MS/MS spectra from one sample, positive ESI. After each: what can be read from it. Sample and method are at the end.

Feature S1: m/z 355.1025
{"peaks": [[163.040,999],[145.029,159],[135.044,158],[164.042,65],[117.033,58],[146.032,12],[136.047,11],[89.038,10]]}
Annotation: [M+H]+ of Chlorogenic Acid (C16H18O9); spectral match. C1C(OC(=O)C=Cc2ccc(O)c(O)c2)C(O)C(O)CC1(O)C(=O)O Ambiguous: Cryptochlorogenic acid (O=C(C=Cc1ccc(O)c(O)c1)OC1C(O)CC(O)(C(=O)O)CC1O) fits too. (Organic oxygen compounds > Organooxygen compounds). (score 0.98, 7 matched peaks). RT 3.9 min.
Assigned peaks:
89.038 = C7H5+
117.033 = C8H5O+
135.044 = C8H7O2+
145.029 = C9H5O2+
163.040 = C9H7O3+ (loss of C7H12O6)

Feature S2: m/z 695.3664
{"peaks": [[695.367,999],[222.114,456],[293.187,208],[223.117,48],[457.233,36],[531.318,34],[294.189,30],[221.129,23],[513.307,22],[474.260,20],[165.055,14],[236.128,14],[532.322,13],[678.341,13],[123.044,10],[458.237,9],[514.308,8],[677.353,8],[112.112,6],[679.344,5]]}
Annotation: Ion C37H51N4O9+, likely [M+H]+ of C37H50N4O9; structure open. Class: Phenols. Confidence 0.99. RT 4.7 min.
Chance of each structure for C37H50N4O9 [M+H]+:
NCCCN(CCCCN(CCCNC(=O)CCc1ccc(O)c(O)c1)C(=O)CCc1ccc(O)c(O)c1)C(=O)CCc1ccc(O)c(O)c1: 0.19
O=C(CCc1ccc(O)c(O)c1)NCCCNCCCCN(CCCNC(=O)CCc1ccc(O)c(O)c1)C(=O)CCc1ccc(O)c(O)c1 (in silico): 0.19
something else: 0.62
Assigned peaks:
221.129 = C12H17N2O2+
222.114 = C12H16NO3+
293.187 = C16H25N2O3+
695.367 = C37H51N4O9+ (precursor)

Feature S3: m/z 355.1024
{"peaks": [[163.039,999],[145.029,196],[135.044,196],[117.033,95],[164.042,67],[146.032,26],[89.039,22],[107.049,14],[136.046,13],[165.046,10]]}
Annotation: Putatively Chlorogenic Acid (C16H18O9, [M+H]+): O=C(C=Cc1ccc(O)c(O)c1)OC1CC(O)(C(=O)O)CC(O)C1O Ambiguous: Cryptochlorogenic acid (O=C(C=Cc1ccc(O)c(O)c1)OC1C(O)CC(O)(C(=O)O)CC1O) fits too. (Organic oxygen compounds > Organooxygen compounds). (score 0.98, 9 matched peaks). RT 2.3 min.
Assigned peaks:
89.039 = C7H5+
107.049 = C7H7O+
117.033 = C8H5O+
135.044 = C8H7O2+
145.029 = C9H5O2+
163.039 = C9H7O3+ (loss of C7H12O6)

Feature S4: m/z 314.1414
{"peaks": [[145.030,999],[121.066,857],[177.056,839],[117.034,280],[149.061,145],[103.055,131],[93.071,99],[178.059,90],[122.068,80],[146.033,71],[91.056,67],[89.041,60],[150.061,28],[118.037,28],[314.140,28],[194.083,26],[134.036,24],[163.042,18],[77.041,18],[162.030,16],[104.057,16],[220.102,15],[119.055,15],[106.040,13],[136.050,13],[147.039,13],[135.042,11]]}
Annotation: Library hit: feruloyltyramine; C18H19NO4; [M+H]+; COc1cc(C=CC(=O)NCCc2ccc(O)cc2)ccc1O. No standard was run, so an isomer is possible. Class: Benzenoids / Phenols. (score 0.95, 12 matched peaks). RT 5.7 min.
Assigned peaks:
93.071 = C7H9+
103.055 = C8H7+
117.034 = C8H5O+ (loss of C10H15NO3)
121.066 = C8H9O+ (piece *CCc1ccc(O)cc1)
145.030 = C9H5O2+ (loss of C9H15NO2)
149.061 = C9H9O2+ (piece *C=Cc1ccc(O)c(OC)c1)
194.083 = C10H12NO3+ (piece *NC(=O)C=Cc1ccc(O)c(OC)c1)
314.140 = C18H20NO4+ (precursor)

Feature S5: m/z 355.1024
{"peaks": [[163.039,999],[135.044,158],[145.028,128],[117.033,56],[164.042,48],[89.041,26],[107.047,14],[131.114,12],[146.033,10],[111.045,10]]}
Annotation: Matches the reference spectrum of Chlorogenic Acid. Formula C16H18O9, ion [M+H]+, structure O=C(C=Cc1ccc(O)c(O)c1)OC1CC(O)(C(=O)O)CC(O)C1O. Alternative with the same formula: Cryptochlorogenic acid (O=C(C=Cc1ccc(O)c(O)c1)OC1C(O)CC(O)(C(=O)O)CC1O). Class: Organooxygen compounds. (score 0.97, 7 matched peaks). RT 2.2 min.
Assigned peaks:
117.033 = C8H5O+
135.044 = C8H7O2+
145.028 = C9H5O2+
163.039 = C9H7O3+ (loss of C7H12O6)

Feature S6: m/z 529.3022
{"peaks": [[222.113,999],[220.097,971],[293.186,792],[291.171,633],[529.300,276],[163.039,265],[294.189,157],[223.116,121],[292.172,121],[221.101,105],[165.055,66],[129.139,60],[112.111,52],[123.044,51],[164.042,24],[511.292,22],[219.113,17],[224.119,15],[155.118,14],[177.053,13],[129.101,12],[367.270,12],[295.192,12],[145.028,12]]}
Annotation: Ion C28H41N4O6+, likely [M+H]+ of C28H40N4O6; structure open. Class: Phenols. Confidence 1.00. RT 3.9 min.
Assigned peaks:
112.111 = C7H14N+
123.044 = C7H7O2+
129.139 = C7H17N2+
163.039 = C9H7O3+
165.055 = C9H9O3+
220.097 = C12H14NO3+
222.113 = C12H16NO3+
291.171 = C16H23N2O3+
293.186 = C16H25N2O3+
529.300 = C28H41N4O6+ (precursor)

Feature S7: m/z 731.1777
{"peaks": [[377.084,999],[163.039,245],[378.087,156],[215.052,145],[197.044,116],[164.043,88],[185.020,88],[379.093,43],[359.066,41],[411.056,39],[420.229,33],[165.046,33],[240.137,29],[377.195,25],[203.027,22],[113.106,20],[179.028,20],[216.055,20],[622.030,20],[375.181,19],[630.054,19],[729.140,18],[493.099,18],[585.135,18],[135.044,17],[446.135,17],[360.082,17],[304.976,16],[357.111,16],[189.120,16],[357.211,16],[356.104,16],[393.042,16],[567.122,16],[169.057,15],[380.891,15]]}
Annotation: Ion formula C32H36NaO18+; adduct and structure open. Class: Organooxygen compounds. Confidence 1.00. RT 2.3 min.
Assigned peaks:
163.039 = C9H7O3+
185.020 = C9H6NaO3+
197.044 = C9H9O5+
215.052 = C7H12NaO6+

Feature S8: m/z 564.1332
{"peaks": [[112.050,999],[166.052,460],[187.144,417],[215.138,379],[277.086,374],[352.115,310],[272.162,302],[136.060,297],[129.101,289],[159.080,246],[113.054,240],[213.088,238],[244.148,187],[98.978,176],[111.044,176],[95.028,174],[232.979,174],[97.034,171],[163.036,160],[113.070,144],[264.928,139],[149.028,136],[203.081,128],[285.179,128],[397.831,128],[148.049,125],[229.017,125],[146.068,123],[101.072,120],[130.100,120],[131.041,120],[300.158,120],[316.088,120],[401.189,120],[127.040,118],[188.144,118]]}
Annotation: No confident match or formula. RT 2.2 min.

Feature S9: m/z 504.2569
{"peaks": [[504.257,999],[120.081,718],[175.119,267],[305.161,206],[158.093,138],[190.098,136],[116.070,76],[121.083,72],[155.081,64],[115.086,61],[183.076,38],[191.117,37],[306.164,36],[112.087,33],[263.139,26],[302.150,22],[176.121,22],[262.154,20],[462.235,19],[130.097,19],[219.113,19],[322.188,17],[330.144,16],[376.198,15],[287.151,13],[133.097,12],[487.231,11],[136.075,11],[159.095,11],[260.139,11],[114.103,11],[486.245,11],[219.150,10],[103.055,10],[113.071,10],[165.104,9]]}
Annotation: Ion C23H34N7O6+, likely [M+H]+ of C23H33N7O6; structure open. Confidence 0.94. RT 3.9 min.
Chance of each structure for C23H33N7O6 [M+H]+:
CC(NC(=O)C1CCC(=O)N1)C(=O)NC(Cc1ccccc1)C(=O)NC(CCCNC(=N)N)C(=O)O (in silico): 0.22
something else: 0.78
Assigned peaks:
112.087 = C5H10N3+
115.086 = C5H11N2O+
116.070 = C5H10NO2+
155.081 = C7H11N2O2+
158.093 = C6H12N3O2+
175.119 = C6H15N4O2+
183.076 = C8H11N2O3+
190.098 = C10H12N3O+
305.161 = C15H21N4O3+ (loss of C8H13N3O3)
504.257 = C23H34N7O6+ (precursor)

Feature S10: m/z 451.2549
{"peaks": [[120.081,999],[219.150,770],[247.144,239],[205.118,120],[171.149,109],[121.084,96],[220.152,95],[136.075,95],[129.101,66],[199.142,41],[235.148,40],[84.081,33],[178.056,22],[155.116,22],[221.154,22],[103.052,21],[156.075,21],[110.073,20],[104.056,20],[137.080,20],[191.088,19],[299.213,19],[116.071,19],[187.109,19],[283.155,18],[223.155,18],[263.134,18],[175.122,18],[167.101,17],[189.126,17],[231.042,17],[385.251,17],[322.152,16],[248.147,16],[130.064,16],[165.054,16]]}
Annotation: Ion formula C22H35N4O6+; adduct and structure open. Class: Polypeptides. Confidence 0.99. RT 4.3 min.
Assigned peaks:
136.075 = C8H10NO+
171.149 = C9H19N2O+
205.118 = C8H17N2O4+
219.150 = C13H19N2O+
247.144 = C14H19N2O2+

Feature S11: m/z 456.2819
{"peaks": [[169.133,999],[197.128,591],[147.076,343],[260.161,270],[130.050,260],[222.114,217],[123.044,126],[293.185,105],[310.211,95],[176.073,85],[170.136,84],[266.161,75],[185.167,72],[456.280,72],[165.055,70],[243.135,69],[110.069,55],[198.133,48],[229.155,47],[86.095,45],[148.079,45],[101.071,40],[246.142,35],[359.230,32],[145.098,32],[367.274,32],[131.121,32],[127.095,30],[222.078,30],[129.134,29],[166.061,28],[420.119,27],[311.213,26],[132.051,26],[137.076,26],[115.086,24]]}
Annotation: Ion C21H38N5O6+, likely [M+H]+ of C21H37N5O6; structure open. Confidence 0.97. RT 3.7 min.
Assigned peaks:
101.071 = C4H9N2O+
123.044 = C7H7O2+
130.050 = C5H8NO3+
147.076 = C5H11N2O3+
165.055 = C9H9O3+
169.133 = C9H17N2O+
197.128 = C10H17N2O2+
222.114 = C12H16NO3+
229.155 = C11H21N2O3+
243.135 = C11H19N2O4+
260.161 = C11H22N3O4+ (loss of C10H16N2O2)
293.185 = C16H25N2O3+ (loss of C5H13N3O3)
456.280 = C21H38N5O6+ (precursor)

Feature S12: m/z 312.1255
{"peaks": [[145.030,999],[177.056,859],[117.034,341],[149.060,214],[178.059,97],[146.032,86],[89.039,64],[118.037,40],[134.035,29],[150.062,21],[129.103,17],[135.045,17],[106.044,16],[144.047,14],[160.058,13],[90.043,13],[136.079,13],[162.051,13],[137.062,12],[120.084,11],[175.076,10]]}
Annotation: Ion formula C18H18NO4+; adduct and structure open. Confidence 1.00. RT 5.0 min.
Assigned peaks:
89.039 = C7H5+
117.034 = C8H5O+ (loss of C10H13NO3)
145.030 = C9H5O2+ (loss of C9H13NO2)
149.060 = C9H9O2+ (loss of C9H9NO2)
177.056 = C10H9O3+ (loss of C8H9NO)

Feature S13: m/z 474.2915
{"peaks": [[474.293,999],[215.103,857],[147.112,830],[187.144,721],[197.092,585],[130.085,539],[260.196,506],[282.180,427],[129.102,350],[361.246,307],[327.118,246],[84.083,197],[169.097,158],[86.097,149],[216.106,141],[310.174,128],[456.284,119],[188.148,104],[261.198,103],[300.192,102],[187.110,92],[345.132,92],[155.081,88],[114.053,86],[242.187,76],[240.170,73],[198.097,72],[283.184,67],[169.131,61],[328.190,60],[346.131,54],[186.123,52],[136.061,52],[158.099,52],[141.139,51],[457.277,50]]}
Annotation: Ion C21H40N5O7+, likely [M+H]+ of C21H39N5O7; structure open. Class: Carboxylic acids and derivatives. Confidence 0.97. RT 3.5 min.
Chance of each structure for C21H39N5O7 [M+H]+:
CC(=O)NC(C)C(=O)NC(C(=O)NC(CC(C)C)C(=O)NC(CCCCN)C(=O)O)C(C)O (in silico): 0.13
something else: 0.87
Assigned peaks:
86.097 = C5H12N+
141.139 = C8H17N2+
147.112 = C6H15N2O2+
155.081 = C7H11N2O2+
169.097 = C8H13N2O2+
186.123 = C8H16N3O2+
187.144 = C9H19N2O2+
197.092 = C9H13N2O3+
215.103 = C9H15N2O4+
240.170 = C12H22N3O2+
242.187 = C12H24N3O2+
260.196 = C12H26N3O3+
282.180 = C14H24N3O3+ (loss of C7H16N2O4)
300.192 = C14H26N3O4+ (loss of C7H14N2O3)
361.246 = C16H33N4O5+ (loss of C5H7NO2)
456.284 = C21H38N5O6+ (loss of H2O)
474.293 = C21H40N5O7+ (precursor)

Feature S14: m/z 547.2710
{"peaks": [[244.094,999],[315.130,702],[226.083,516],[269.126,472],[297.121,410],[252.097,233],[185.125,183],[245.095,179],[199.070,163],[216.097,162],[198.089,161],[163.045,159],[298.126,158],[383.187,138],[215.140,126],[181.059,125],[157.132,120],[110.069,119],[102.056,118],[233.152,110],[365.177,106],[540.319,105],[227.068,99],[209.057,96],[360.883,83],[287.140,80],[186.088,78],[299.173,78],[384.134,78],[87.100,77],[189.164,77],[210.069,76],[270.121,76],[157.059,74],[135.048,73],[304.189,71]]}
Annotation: Ion C22H39N6O10+, likely [M+H]+ of C22H38N6O10; structure open. Class: Carboxylic acids and derivatives. Confidence 0.93. RT 2.3 min.
Assigned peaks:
102.056 = C4H8NO2+
186.088 = C7H12N3O3+
189.164 = C14H21+
215.140 = C10H19N2O3+
216.097 = C8H14N3O4+
226.083 = C9H12N3O4+
244.094 = C9H14N3O5+
287.140 = C16H19N2O3+
365.177 = C12H25N6O7+ (loss of C10H14O3)
383.187 = C12H27N6O8+ (loss of C10H12O2)
384.134 = C11H22N5O10+ (loss of C11H17N)

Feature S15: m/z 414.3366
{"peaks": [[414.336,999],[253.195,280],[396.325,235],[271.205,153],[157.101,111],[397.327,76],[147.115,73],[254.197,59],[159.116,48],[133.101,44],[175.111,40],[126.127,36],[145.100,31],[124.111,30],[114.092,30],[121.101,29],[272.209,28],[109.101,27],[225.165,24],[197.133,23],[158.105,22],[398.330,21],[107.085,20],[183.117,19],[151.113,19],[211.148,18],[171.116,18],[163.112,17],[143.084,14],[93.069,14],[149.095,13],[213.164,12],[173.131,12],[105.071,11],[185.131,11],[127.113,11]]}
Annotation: Putatively Solasodine (C27H43NO2, [M+H]+): C12CC3OC4(CCC(C)CN4)C(C)C3C1(C)CCC1C2CC=C2CC(O)CCC21C. Compound class: Lipids and lipid-like molecules / Steroids and steroid derivatives. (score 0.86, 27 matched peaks). RT 5.5 min.
Assigned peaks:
107.085 = C8H11+
109.101 = C8H13+
114.092 = C6H12NO+
121.101 = C9H13+
124.111 = C8H14N+
126.127 = C8H16N+
127.113 = C8H15O+
133.101 = C10H13+
145.100 = C11H13+
151.113 = C10H15O+
157.101 = C12H13+
159.116 = C12H15+
171.116 = C13H15+
173.131 = C13H17+
175.111 = C12H15O+
197.133 = C15H17+
211.148 = C16H19+
213.164 = C16H21+
225.165 = C17H21+ (loss of C10H23NO2)
253.195 = C19H25+ (loss of C8H19NO2)
271.205 = C19H27O+ (loss of C8H17NO)
396.325 = C27H42NO+ (loss of H2O)
414.336 = C27H44NO2+ (precursor)

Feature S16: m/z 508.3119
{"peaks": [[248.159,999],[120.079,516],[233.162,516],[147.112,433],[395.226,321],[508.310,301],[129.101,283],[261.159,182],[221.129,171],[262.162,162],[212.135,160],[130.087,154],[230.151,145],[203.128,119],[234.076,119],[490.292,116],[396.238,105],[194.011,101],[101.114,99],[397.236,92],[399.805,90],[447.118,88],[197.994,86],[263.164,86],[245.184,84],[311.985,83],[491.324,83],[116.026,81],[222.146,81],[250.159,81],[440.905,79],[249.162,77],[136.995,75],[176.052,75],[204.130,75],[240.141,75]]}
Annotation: Ion C25H42N5O6+, likely [M+H]+ of C25H41N5O6; structure open. Class: Polypeptides. Confidence 0.94. RT 2.8 min.
Chance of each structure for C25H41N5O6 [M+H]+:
CCC(C)C(N)C(=O)NC(Cc1ccccc1)C(=O)NC(C(=O)NC(CCCCN)C(=O)O)C(C)O (in silico): 0.12
something else: 0.88
Assigned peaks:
130.087 = C6H12NO2+
147.112 = C6H15N2O2+
212.135 = C5H18N5O4+
221.129 = C12H17N2O2+
222.146 = C8H20N3O4+
248.159 = C10H22N3O4+
250.159 = C18H20N+
261.159 = C15H21N2O2+
263.164 = C16H23O3+
395.226 = C19H31N4O5+ (loss of C6H11NO)
508.310 = C25H42N5O6+ (precursor)

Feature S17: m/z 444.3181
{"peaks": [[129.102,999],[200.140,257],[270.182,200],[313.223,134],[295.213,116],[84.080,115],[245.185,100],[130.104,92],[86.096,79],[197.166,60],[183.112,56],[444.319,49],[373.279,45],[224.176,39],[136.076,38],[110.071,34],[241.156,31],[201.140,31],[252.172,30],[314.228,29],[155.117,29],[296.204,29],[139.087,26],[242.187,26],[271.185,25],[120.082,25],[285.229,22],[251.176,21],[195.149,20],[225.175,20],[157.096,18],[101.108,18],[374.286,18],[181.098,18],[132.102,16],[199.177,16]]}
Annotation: Ion C21H42N5O5+, likely [M+H]+ of C21H41N5O5; structure open. Class: Polypeptides. Confidence 0.98. RT 3.9 min.
Assigned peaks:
84.080 = C5H10N+
86.096 = C5H12N+
183.112 = C9H15N2O2+
197.166 = C11H21N2O+
200.140 = C9H18N3O2+
245.185 = C12H25N2O3+ (loss of C9H17N3O2)
270.182 = C13H24N3O3+ (loss of C8H18N2O2)
295.213 = C15H27N4O2+ (loss of C6H15NO3)
313.223 = C15H29N4O3+ (loss of C6H13NO2)
373.279 = C18H37N4O4+ (loss of C3H5NO)
444.319 = C21H42N5O5+ (precursor)

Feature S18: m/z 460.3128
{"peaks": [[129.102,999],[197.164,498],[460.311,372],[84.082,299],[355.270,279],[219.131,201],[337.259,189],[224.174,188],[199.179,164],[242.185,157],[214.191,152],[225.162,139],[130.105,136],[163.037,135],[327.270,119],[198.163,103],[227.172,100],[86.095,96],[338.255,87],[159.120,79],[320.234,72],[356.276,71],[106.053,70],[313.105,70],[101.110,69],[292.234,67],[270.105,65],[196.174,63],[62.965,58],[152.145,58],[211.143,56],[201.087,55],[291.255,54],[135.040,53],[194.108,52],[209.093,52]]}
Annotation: Ion C21H42N5O6+, likely [M+H]+ of C21H41N5O6; structure open. Class: Polypeptides. Confidence 0.97. RT 2.4 min.
Assigned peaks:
84.082 = C5H10N+
135.040 = C3H7N2O4+
197.164 = C11H21N2O+
201.087 = C8H13N2O4+
209.093 = C10H13N2O3+
214.191 = C11H24N3O+
224.174 = C7H22N5O3+
225.162 = C17H21+
242.185 = C12H24N3O2+
292.234 = C12H30N5O3+ (loss of C9H12O3)
320.234 = C18H30N3O2+ (loss of C3H12N2O4)
355.270 = C18H35N4O3+ (loss of C3H7NO3)
460.311 = C21H42N5O6+ (precursor)

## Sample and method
Source: Solanum tuberosum
Acquired on: maXis Impact
Study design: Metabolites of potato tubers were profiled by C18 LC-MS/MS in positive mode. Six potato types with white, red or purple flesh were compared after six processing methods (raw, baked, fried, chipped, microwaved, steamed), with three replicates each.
Treatment: Baked
Material: potato tuber
Flesh color: White
Method: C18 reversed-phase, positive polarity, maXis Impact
Strain: Atlantic
Data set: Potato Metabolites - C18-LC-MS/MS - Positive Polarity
